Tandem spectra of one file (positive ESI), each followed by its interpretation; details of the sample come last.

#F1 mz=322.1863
55.0548 36 C4H7+
57.0340 59 C3H5O+
59.0496 20 C3H7O+
67.0546 17 C5H7+
69.0339 39 C4H5O+
71.0495 20 C4H7O+
73.0651 21 C4H9O+
83.0493 28 C5H7O+
85.0649 34 C5H9O+
93.0700 23 C7H9+
95.0492 18 C6H7O+
95.0856 66 C7H11+
97.0649 57 C6H9O+
99.0442 66 C5H7O2+
99.0806 17 C6H11O+
101.0599 28 C5H9O2+
109.0650 25 C7H9O+
109.1014 16 C8H13+
111.0807 71 C7H11O+
113.0599 46 C6H9O2+
123.0807 100
137.0965 24
Identity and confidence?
C14H28NO7+; most likely C14H24O7 as [M+NH4]+. No structure assigned. Confidence 0.86. Observed at 3.7 min.

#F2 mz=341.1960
59.0497 11 C3H7O+
95.0856 34 C7H11+
97.0650 100 C6H9O+
99.0442 46 C5H7O2+
101.0599 34 C5H9O2+
107.0857 11 C8H11+
109.0651 30 C7H9O+
109.1015 22 C8H13+
111.0443 16 C6H7O2+
111.0807 18 C7H11O+
113.0599 14 C6H9O2+
115.0756 25 C6H11O2+
119.0859 12 C9H11+
121.1015 27
123.0807 62
125.0601 16 C7H9O2+
137.0966 30
139.0758 12 C8H11O2+
139.1122 11 C9H15O+
153.0913 12 C9H13O2+
165.0913 11 C10H13O2+
169.0862 16 C9H13O3+
What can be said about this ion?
Best ion formula, uncertain: C18H29O6+. Confidence 0.80. Observed at 3.7 min.

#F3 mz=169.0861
69.0703 4 C5H9+
79.0545 6 C6H7+
81.0701 41 C6H9+
83.0857 4
85.0649 4 C5H9O+
93.0700 4 C7H9+
95.0856 8 C7H11+
107.0857 4 C8H11+
109.0650 100 C7H9O+
109.1014 7
110.0684 8
111.0443 18 C6H7O2+
111.0806 11 C7H11O+
113.0599 8 C6H9O2+
123.0807 40
123.1170 6
124.0840 4
125.0964 9 C8H13O+
125.1077 7
127.0757 6 C7H11O2+
141.0915 4
169.0862 9 precursor
What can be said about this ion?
The ion is C9H13O3+. Confidence 1.00. Observed at 3.7 min.

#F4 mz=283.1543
93.0700 19 C7H9+
95.0856 36 C7H11+
97.0649 47 C6H9O+
99.0442 16 C5H7O2+
99.0806 16 C6H11O+
101.0599 27 C5H9O2+
107.0858 21 C8H11+
109.0650 45 C7H9O+
109.1015 36 C8H13+
111.0443 54 C6H7O2+
111.0807 38 C7H11O+
113.0599 43 C6H9O2+
119.0859 22 C9H11+
121.1015 40
123.0807 100
125.0600 16 C7H9O2+
127.0757 25 C7H11O2+
137.0966 39
139.0758 16 C8H11O2+
163.1119 16 C11H15O+
169.0862 61 C9H13O3+
179.1070 18 C11H15O2+
What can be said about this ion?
The ion is C15H23O5+. Confidence 0.99. Observed at 3.7 min.

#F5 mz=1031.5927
107.0857 5 C8H11+
126.0223 59 C2H8NO3S+
145.1014 6 C11H13+
159.1170 10 C12H15+
185.1330 5 C14H17+
199.1487 11 C15H19+
208.0642 18 C7H14NO4S+
209.1328 26
211.1485 7 C16H19+
213.1642 10 C16H21+
227.1432 28 C16H19O+
227.1796 11 C17H23+
241.1952 7 C18H25+
319.2423 33
320.2454 8
337.2528 67
338.2561 16
462.2677 100 C26H40NO4S+
463.2709 27
480.2781 22 C26H42NO5S+
481.2816 6
498.2890 7 C26H44NO6S+
Annotation?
The ion is C52H91N2O14S2+. Confidence 1.00. Observed at 3.7 min.
Candidates for C26H45NO7S [2M+H]+, with the chance of each: Taurocholic acid, CC(CCC(=O)NCCS(=O)(=O)O)C1CCC2C3C(O)CC4CC(O)CCC4(C)C3CC(O)C12C: 0.30; not listed: 0.70

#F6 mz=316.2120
95.0856 35 C7H11+
97.0649 64 C6H9O+
99.0442 42 C5H7O2+
101.0599 43 C5H9O2+
107.0857 34 C8H11+
109.1014 100 C8H13+
111.0443 35 C6H7O2+
111.0806 38 C7H11O+
113.0599 49 C6H9O2+
123.0807 42
125.0964 48 C8H13O+
127.0756 34 C7H11O2+
135.0808 35 C9H11O+
137.0965 87
155.1069 54 C9H15O2+
193.1593 43 C13H21O+
235.1694 64 C15H23O2+
245.1537 83 C16H21O2+
253.1800 77 C15H25O3+
263.1643 61 C16H23O3+
281.1749 98 C16H25O4+
299.1855 77 C16H27O5+
Best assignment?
C16H30NO5+; most likely C16H26O5 as [M+NH4]+. No structure assigned. Confidence 0.98. Observed at 3.7 min.

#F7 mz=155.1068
55.0548 8 C4H7+
57.0340 46 C3H5O+
67.0546 24 C5H7+
69.0703 10 C5H9+
81.0701 12 C6H9+
85.0284 5 C4H5O2+
93.0700 7 C7H9+
95.0492 8 C6H7O+
95.0856 100 C7H11+
96.0889 8
97.0649 67 C6H9O+
99.0442 24 C5H7O2+
109.0650 13 C7H9O+
109.1014 61 C8H13+
111.0806 10 C7H11O+
113.0599 11 C6H9O2+
113.0963 10 C7H13O+
113.9639 11
123.0807 9
125.0601 7 C7H9O2+
137.0965 31
155.1069 14 precursor
What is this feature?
The ion is C9H15O2+. Confidence 1.00. Observed at 3.7 min.

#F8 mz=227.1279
81.0701 8 C6H9+
95.0856 8 C7H11+
97.0649 11 C6H9O+
100.1121 9
107.0857 14 C8H11+
109.0650 42 C7H9O+
111.0442 13 C6H7O2+
113.0599 25 C6H9O2+
121.1014 41
123.0807 100
123.1171 10 C9H15+
124.0841 10
135.0808 20 C9H11O+
139.1121 8 C9H15O+
149.0963 34 C10H13O+
151.1120 8 C10H15O+
163.1118 16 C11H15O+
167.1069 12 C10H15O2+
169.0861 56 C9H13O3+
191.1071 17 C12H15O2+
209.1540 9
227.1279 12 precursor
Best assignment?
The ion is C12H19O4+. Confidence 1.00. Observed at 3.8 min.

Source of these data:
Organism or sample type: Mus musculus
Acquired on: Q Exactive
Treatment: mono-colonized with Bacteroides uniformis
Material: feces
Dataset: Mono-Colonized GF Reporter Mice
Tags: Germ-free, Mouse
MassIVE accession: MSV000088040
